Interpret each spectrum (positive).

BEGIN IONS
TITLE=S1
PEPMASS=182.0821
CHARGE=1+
119.050 17 C8H7O+ (CH5NO2 lost)
123.043 25
136.077 100 C8H10NO+ (CH2O2 lost)
137.082 4
147.046 13
165.055 92 C9H9O3+ (NH3 lost)
182.082 73 C9H12NO3+ (precursor)
END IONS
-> C9H11NO3, seen as [M+H]+. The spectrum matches Tyrosine, NC(Cc1ccc(O)cc1)C(=O)O (MSI level 2). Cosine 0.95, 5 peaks. Retention time: 31 s.

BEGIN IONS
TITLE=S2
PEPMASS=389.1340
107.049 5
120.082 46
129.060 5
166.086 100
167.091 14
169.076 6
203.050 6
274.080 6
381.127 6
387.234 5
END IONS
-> No confident match or formula. Retention time: 47 s.

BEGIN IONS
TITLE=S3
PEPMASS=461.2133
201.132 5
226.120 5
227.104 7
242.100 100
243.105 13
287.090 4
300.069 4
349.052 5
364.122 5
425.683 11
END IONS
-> Unknown. Retention time: 65 s.

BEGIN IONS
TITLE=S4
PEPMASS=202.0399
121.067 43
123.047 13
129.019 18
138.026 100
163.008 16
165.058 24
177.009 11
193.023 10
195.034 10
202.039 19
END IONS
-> Unknown. Retention time: 102 s.

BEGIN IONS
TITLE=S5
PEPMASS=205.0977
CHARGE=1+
118.066 10 C8H8N+ (C3H5NO2 lost)
132.082 6 C9H10N+ (C2H3NO2 lost)
144.083 8 C10H10N+ (CH3NO2 lost)
146.060 23 C9H8NO+ (C2H5NO lost)
159.094 5
188.071 100 C11H10NO2+ (NH3 lost)
189.076 7
205.097 15 C11H13N2O2+ (precursor)
END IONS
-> Level 2: Tryptophan | C11H12N2O2 | [M+H]+ | c1cccc2c(CC(N)C(=O)O)c[nH]c12 Alternative with the same formula: O=C(O)CNCc1c[nH]c2ccccc12. Class: Indoles and derivatives. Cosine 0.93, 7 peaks. Retention time: 109 s.

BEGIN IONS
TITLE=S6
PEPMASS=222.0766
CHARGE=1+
130.066 62 C9H8N+ (C2H4O4 lost)
132.046 24 C8H6NO+ (C3H6O3 lost)
158.062 38 C10H8NO+ (CH2O2 + H2O lost)
160.078 21
165.059 15
169.049 13
176.072 89 C10H10NO2+ (CH2O2 lost)
177.073 12
204.067 54 C11H10NO3+ (H2O lost)
222.077 100 C11H12NO4+ (precursor)
END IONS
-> Ion C11H12NO4+, likely [M+H]+ of C11H11NO4; structure open. (p = 0.91). Retention time: 129 s.
Candidates for C11H11NO4 [M+H]+, with the chance of each: Hyrtioerectine C, O=C(O)C(O)Cc1c[nH]c2ccc(O)cc12 (0.16); 2-hydroxy-3-(6-hydroxy-1H-indol-3-yl)propanoic acid, O=C(O)C(O)Cc1c[nH]c2cc(O)ccc12 (0.06); something else (0.78)

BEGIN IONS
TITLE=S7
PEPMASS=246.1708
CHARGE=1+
85.029 28 C4H5O2+
86.097 5 C5H12N+
130.069 2
157.081 2
184.083 2
187.097 15 C9H15O4+ (C3H9N lost)
188.104 2
224.955 2
228.091 2
246.171 100 C12H24NO4+ (precursor)
END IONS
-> Composition C12H24NO4+; not identified further. (p = 0.97). Retention time: 132 s.

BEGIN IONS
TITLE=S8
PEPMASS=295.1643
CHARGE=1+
86.097 12 C5H12N+
119.047 12 C3H7N2O3+
120.011 8
136.076 100 C8H10NO+
147.046 9
248.128 8
259.187 8
269.149 9
278.136 17
295.166 36 C15H23N2O4+ (precursor)
END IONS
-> Ion C15H23N2O4+, likely [M+H]+ of C15H22N2O4; structure open. Class: Carboxylic acids and derivatives. (p = 0.96). Retention time: 135 s.

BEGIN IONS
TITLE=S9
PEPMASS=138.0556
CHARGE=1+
78.952 6
93.052 6
93.979 8
95.047 9
97.996 8
107.050 8
120.045 100 C7H6NO+ (H2O lost)
121.091 7
126.972 7
138.055 20 C7H8NO2+ (precursor)
END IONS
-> Composition C7H8NO2+; not identified further. (p = 0.94). Retention time: 135 s.

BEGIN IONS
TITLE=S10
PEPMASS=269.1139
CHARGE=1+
134.098 66
135.098 7
160.076 10 C10H10NO+
161.107 20
178.087 100 C10H12NO2+ (C2H5NO3 lost)
197.128 25
205.098 97 C11H13N2O2+ (CH2O2 + H2O lost)
206.101 17
223.110 15 C11H15N2O3+ (CH2O2 lost)
269.115 69 C12H17N2O5+ (precursor)
END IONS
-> Ion C12H17N2O5+, likely [M+H]+ of C12H16N2O5; structure open. (p = 0.97). Retention time: 141 s.
Candidates for C12H16N2O5 [M+H]+, with the chance of each: NC(CCCCn1c(C=O)ccc1C(=O)O)C(=O)O (in silico) (0.18); something else (0.82)

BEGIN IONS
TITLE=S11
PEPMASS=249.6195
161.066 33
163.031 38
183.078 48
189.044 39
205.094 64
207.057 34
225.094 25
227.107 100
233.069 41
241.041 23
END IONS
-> No confident match or formula. Retention time: 167 s.

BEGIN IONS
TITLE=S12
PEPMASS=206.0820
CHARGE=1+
118.066 23 C8H8N+ from *c1c[nH]c2ccccc12
130.066 38 C9H8N+ indolylmethyl (quinolinium)
131.071 8
132.081 8 C9H10N+ from *Cc1c[nH]c2ccccc12
144.082 5 C10H10N+ (CH2O3 lost)
146.060 11 C9H8NO+ (C2H4O2 lost)
160.076 40 C10H10NO+ (CH2O2 lost)
170.061 11 C11H8NO+ (2 H2O lost)
188.072 42 C11H10NO2+ (H2O lost)
206.082 100 C11H12NO3+ (precursor)
END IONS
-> Level 2: Indolelactic acid | C11H11NO3 | [M+H]+ | O=C(O)C(O)Cc1c[nH]c2ccccc12 Regioisomers cannot be ruled out by MS2. Belongs to Organoheterocyclic compounds / Indoles and derivatives. Retention time: 172 s.

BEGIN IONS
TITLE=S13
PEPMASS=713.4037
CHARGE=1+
121.064 9
147.080 14 C10H11O+
177.129 10 C12H17O+
265.159 11 C19H21O+
311.200 24
339.196 97 C22H27O3+
340.201 18
341.208 8
357.207 100 C22H29O4+
358.207 22
END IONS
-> Composition C44H57O8+; not identified further. Class: Steroids and steroid derivatives. (p = 0.94). Retention time: 250 s.

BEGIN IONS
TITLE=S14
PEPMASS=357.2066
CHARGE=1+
121.065 41 C8H9O+
135.082 21 C9H11O+
147.082 22 C10H11O+
225.127 15 C16H17O+
253.162 14 C18H21O+
265.161 22 C19H21O+ (C3H8O3 lost)
293.191 22 C21H25O+ (CH2O2 + H2O lost)
311.201 32 C21H27O2+ (CH2O2 lost)
339.196 100 C22H27O3+ (H2O lost)
340.199 21
END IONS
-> Composition C22H29O4+; not identified further. Class: Steroids and steroid derivatives. (p = 1.00). Retention time: 252 s.

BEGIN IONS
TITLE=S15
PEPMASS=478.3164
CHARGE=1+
106.051 5 C3H8NO3+
145.102 10 C11H13+
309.259 28 C23H33+
310.261 7
337.253 8 C24H33O+
355.264 16 C24H35O2+
373.273 10
460.305 7
476.302 22
478.317 100 C27H44NO6+ (precursor)
END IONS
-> Ion C27H44NO6+, likely [M+H]+ of C27H43NO6; structure open. Class: Steroids and steroid derivatives. (p = 0.98). Retention time: 264 s.
Candidates for C27H43NO6 [M+H]+, with the chance of each: CC(CCC(=O)NC(CO)C(=O)O)C1CCC2C3CCC4CC(O)CCC4(C)C3CC(=O)C12C (in silico) (0.16); something else (0.84)

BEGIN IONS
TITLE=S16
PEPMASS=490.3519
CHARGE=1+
161.133 9 C12H17+
255.209 8
273.221 16 C19H29O+
383.296 8 C26H39O2+
412.323 14 C27H42NO2+ (C2H6O3 lost)
430.332 45 C27H44NO3+ (C2H4O2 lost)
431.336 14
472.340 9
488.339 15
490.354 100 C29H48NO5+ (precursor)
END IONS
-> Ion C29H48NO5+, likely [M+H]+ of C29H47NO5; structure open. Class: Steroids and steroid derivatives. (p = 0.94). Retention time: 268 s.

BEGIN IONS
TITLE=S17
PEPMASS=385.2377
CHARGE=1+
121.065 27 C8H9O+
135.080 12 C9H11O+
147.081 19 C10H11O+
173.097 17 C12H13O+
321.222 23 C23H29O+ (CH2O2 + H2O lost)
331.207 11 C24H27O+ (3 H2O lost)
349.217 29 C24H29O2+ (2 H2O lost)
367.227 100 C24H31O3+ (H2O lost)
368.231 32
383.169 21
END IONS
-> Ion C24H33O4+, likely [M+H]+ of C24H32O4; structure open. (p = 0.94). Retention time: 279 s.
Candidates for C24H32O4 [M+H]+, with the chance of each: CC(CCC(=O)O)C1CCC2C3CCC4=CC(=O)C=CC4(C)C3CC(=O)C12C (0.29); CC12C=CC(=O)C=C1CCC1C2CCC2(C)C1C1CCC1C2(O)CCC(=O)O (0.07); something else (0.64)

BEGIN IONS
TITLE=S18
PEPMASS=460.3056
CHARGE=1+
106.050 23 C3H8NO3+
147.118 9 C11H15+
205.159 8 C14H21O+
337.253 7 C24H33O+
355.263 16 C24H35O2+
356.266 6
385.224 7
391.151 6
414.162 7
460.306 100 C27H42NO5+ (precursor)
END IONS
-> Composition C27H42NO5+; not identified further. Class: Steroids and steroid derivatives. (p = 0.92). Retention time: 297 s.

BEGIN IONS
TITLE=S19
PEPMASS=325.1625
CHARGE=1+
81.070 9 C6H9+
123.118 17 C9H15+
124.122 3
147.119 2
163.147 2
243.160 2 C13H23O4+ (C2H3NaO2 lost)
265.146 12 C15H21O4+ (H5NaO2 lost)
266.150 2
323.186 14
325.163 100 C15H26NaO6+ (precursor)
END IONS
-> Ion C15H26NaO6+, likely [M+Na]+ of C15H26O6; structure open. (p = 0.91). Retention time: 303 s.
Candidates for C15H26O6 [M+Na]+, with the chance of each: 2,2-bis(acetyloxymethyl)heptyl acetate, CCCCCC(COC(C)=O)(COC(C)=O)COC(C)=O (0.08); (3,6-diacetyloxy-2,4-dimethylheptyl) acetate, CC(=O)OCC(C)C(OC(C)=O)C(C)CC(C)OC(C)=O (0.08); something else (0.84)

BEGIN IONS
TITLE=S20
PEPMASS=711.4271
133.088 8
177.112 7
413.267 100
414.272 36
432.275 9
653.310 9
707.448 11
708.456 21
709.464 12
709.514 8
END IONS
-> Unassigned. Retention time: 307 s.

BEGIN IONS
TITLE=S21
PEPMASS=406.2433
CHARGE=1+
93.071 5 C7H9+
107.087 16 C8H11+
121.101 11 C9H13+
149.133 100 C11H17+
150.137 17
269.172 11
327.218 6 C18H31O5+ (CH5NO3 lost)
328.211 4
329.197 72 C17H29O6+ (C2H7NO2 lost)
330.199 6
END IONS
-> Ion C19H36NO8+, likely [M+NH4]+ of C19H32O8; structure open. Class: Carboxylic acids and derivatives. (p = 0.96). Retention time: 318 s.

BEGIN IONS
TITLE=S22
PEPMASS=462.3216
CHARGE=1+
106.050 60 C3H8NO3+
321.251 3
323.277 5
339.272 4 C24H35O+
341.284 6 C24H37O+
444.315 18 C27H42NO4+ (H2O lost)
445.313 5
446.326 33
447.329 5
462.321 100 C27H44NO5+ (precursor)
END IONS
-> Composition C27H44NO5+; not identified further. Class: Steroids and steroid derivatives. (p = 1.00). Retention time: 320 s.

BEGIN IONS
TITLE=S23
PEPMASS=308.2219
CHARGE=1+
115.110 5
122.035 16
128.116 7
130.929 6
133.104 10
137.059 100 C8H9O2+
193.164 5
239.132 6
271.164 6
289.142 5
END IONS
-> Composition C18H30NO3+; not identified further. (p = 0.95). Retention time: 323 s.

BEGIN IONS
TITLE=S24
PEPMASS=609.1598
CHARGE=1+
149.023 12 C8H5O3+
163.038 45
193.050 33 C10H9O4+
207.065 100 C11H11O4+
237.076 48 C12H13O5+
385.093 18 C20H17O8+
399.108 32 C21H19O8+
429.119 39 C22H21O9+
577.127 12
591.150 21 C31H27O12+ (H2O lost)
END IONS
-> Ion C31H29O13+, likely [M+H]+ of C31H28O13; structure open. (p = 0.94). Retention time: 341 s.

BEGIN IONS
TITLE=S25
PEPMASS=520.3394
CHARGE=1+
86.099 2
104.107 14 C5H14NO+
125.000 6 C2H6O4P+
184.074 50 C5H15NO4P+
185.078 3
258.111 2 C8H21NO6P+
502.329 3 C26H49NO6P+ (H2O lost)
520.341 100 C26H51NO7P+ (precursor)
END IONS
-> Fragments are those of a lysophosphatidylcholine. Mass fits LPC 18:2, C26H50NO7P, as [M+H]+. The chain is known only by its carbons and double bonds. Retention time: 343 s.

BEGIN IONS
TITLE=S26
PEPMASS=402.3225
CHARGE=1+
102.056 26 C4H8NO2+
103.065 7
109.102 9 C8H13+
120.066 84 C4H10NO3+
121.100 9
265.261 9
291.942 7
366.303 8 C22H40NO3+ (2 H2O lost)
384.315 100 C22H42NO4+ (H2O lost)
385.316 14
END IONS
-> Ion C22H44NO5+, likely [M+H]+ of C22H43NO5; structure open. (p = 0.92). Retention time: 344 s.

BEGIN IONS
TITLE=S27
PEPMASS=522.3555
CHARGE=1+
104.108 27 C5H14NO+
125.001 10 C2H6O4P+
184.074 82 C5H15NO4P+
339.288 3
504.345 5 C26H51NO6P+ (H2O lost)
522.356 100 C26H53NO7P+ (precursor)
END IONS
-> LPC 18:1, C26H52NO7P, [M+H]+; lysophosphatidylcholine by its class-specific fragments. The chain is known only by its carbons and double bonds. Retention time: 361 s.

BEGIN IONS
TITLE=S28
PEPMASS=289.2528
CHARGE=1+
95.086 20 C7H11+
109.101 24 C8H13+
121.101 14
123.118 21 C9H15+
135.118 19 C10H15+
149.132 28
161.134 16 C12H17+
231.212 24 C17H27+ (C3H6O lost)
271.243 58 C20H31+ (H2O lost)
289.254 100 C20H33O+ (precursor)
END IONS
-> Composition C20H33O+; not identified further. Class: Prenol lipids. (p = 1.00). Retention time: 363 s.

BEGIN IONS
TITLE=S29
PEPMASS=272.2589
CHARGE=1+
90.091 12 C4H12NO+
121.100 9
135.117 11 C10H15+
161.133 12
163.149 12
173.133 9
175.153 10
212.235 12
230.250 100 C14H32NO+ (C2H2O lost)
272.260 88 C16H34NO2+ (precursor)
END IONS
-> Composition C16H34NO2+; not identified further. (p = 0.91). Retention time: 364 s.

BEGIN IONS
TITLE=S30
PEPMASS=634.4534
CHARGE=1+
89.061 18 C4H9O2+
121.064 8
133.087 21
165.093 6 C10H13O2+
177.115 10 C11H15NO+•
247.205 12 C17H27O+
291.232 16 C19H31O2+
617.427 25 C33H61O10+ (NH3 lost)
618.427 10 C32H60NO10+ (CH4 lost)
634.453 100 C33H64NO10+ (precursor)
END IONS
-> Composition C33H64NO10+; not identified further. Class: Phenol ethers. (p = 1.00). Retention time: 386 s.

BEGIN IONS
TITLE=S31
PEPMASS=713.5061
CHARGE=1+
86.098 20 C5H12N+
199.181 31 C11H23N2O+
227.177 46 C12H23N2O2+
231.170 28
344.256 100 C17H34N3O4+
345.258 20
370.260 64 C20H36NO5+
483.342 58
596.428 72 C32H58N3O7+
597.436 24 C34H61O8+
END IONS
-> Ion C37H69N4O9+, likely [M+H]+ of C37H68N4O9; structure open. Class: Carboxylic acids and derivatives. (p = 0.98). Retention time: 389 s.

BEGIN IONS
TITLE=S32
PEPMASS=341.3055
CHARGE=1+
81.071 84 C6H9+
83.087 36 C6H11+
93.071 40 C7H9+
95.086 85 C7H11+
109.102 57 C8H13+
121.102 73 C9H13+
135.117 48 C10H15+
287.276 48 C21H35+ (3 H2O lost)
305.284 43 C21H37O+ (2 H2O lost)
323.295 100 C21H39O2+ (H2O lost)
END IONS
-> Ion C21H41O3+, likely [M+H]+ of C21H40O3; structure open. (p = 0.97). Retention time: 401 s.
Candidates for C21H40O3 [M+H]+, with the chance of each: henicosa-12,15-diene-1,2,4-triol, CCCCCC=CCC=CCCCCCCCC(O)CC(O)CO (0.27); henicosa-12,15-diene-1,2,3-triol, CCCCCC=CCC=CCCCCCCCCC(O)C(O)CO (0.05); something else (0.68)

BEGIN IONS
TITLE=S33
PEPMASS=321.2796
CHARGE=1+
81.034 4 C5H5O+
81.070 10 C6H9+
87.045 6 C4H7O2+
93.071 5 C7H9+
95.087 8 C7H11+
109.101 4 C8H13+
113.061 6 C6H9O2+
119.087 3 C9H11+
121.103 5 C9H13+
321.280 100 C21H37O2+ (precursor)
END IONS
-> Composition C21H37O2+; not identified further. (p = 1.00). Retention time: 410 s.

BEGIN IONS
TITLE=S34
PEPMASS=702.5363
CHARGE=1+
89.061 15 C4H9O2+
127.146 3
133.086 10
177.114 6 C8H17O4+
183.209 4
271.264 3 C17H35O2+
503.311 2 C22H47O12+
685.512 14 C35H73O12+ (NH3 lost)
686.508 4 C34H72NO12+ (CH4 lost)
702.537 100 C35H76NO12+ (precursor)
END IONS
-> Composition C35H76NO12+; not identified further. Class: Organooxygen compounds. (p = 0.98). Retention time: 412 s.

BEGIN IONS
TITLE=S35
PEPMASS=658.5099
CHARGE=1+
85.102 3 C6H13+
89.061 18 C4H9O2+
133.087 21
177.114 6 C8H17O4+
183.213 4 C13H27+
459.278 3
641.482 19
642.486 7
643.490 3
658.511 100 C33H72NO11+ (precursor)
END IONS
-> Composition C33H72NO11+; not identified further. Class: Organooxygen compounds. (p = 0.99). Retention time: 414 s.

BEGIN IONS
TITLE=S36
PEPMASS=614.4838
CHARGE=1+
85.101 3 C6H13+
89.060 23 C4H9O2+
113.134 3
133.086 22
177.112 10 C8H17O4+
221.141 3 C10H21O5+
415.255 5 C18H39O10+
597.461 30 C31H65O10+ (NH3 lost)
598.459 12 C30H64NO10+ (CH4 lost)
614.485 100 C31H68NO10+ (precursor)
END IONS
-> Composition C31H68NO10+; not identified further. Class: Organooxygen compounds. (p = 0.98). Retention time: 414 s.

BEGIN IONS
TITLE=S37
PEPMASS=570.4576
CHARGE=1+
85.104 5
89.061 31 C4H9O2+
133.086 22
177.113 13 C8H17O4+
265.162 4
315.290 4
371.226 4
553.432 47 C29H61O9+ (NH3 lost)
554.434 16
570.459 100 C29H64NO9+ (precursor)
END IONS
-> Ion C29H64NO9+, likely [M+NH4]+ of C29H60O9; structure open. Class: Organooxygen compounds. (p = 0.95). Retention time: 417 s.
Candidates for C29H60O9 [M+NH4]+, with the chance of each: CCCCCCCCCCCCCOCCOCCOCCOCCOCCOCCOCCOCCO (0.33); CC(C)CCCCCCCCCCOCCOCCOCCOCCOCCOCCOCCOCCO (0.07); something else (0.60)

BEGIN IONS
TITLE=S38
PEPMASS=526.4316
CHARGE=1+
89.061 29
133.087 30
177.113 17
271.263 6 C17H35O2+
315.287 7
327.203 19 C14H31O8+
509.405 93 C27H57O8+ (NH3 lost)
510.408 33
511.408 7
526.432 100 C27H60NO8+ (precursor)
END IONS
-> Ion C27H60NO8+, likely [M+NH4]+ of C27H56O8; structure open. (p = 0.91). Retention time: 418 s.
Candidates for C27H56O8 [M+NH4]+, with the chance of each: CCCCCCCCCCCCCOCCOCCOCCOCCOCCOCCOCCO (0.23); CC(C)CCCCCCCCCCOCCOCCOCCOCCOCCOCCOCCO (0.16); something else (0.61)

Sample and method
Species: Homo sapiens
Acquired on: maXis
Study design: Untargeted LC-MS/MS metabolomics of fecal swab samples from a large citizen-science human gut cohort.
Clinical group: unhealthy (not otherwise specified)
Extract: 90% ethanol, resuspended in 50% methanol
Material: feces
Data set: AmericanGut3K dataset
Keywords: Fecal
Repository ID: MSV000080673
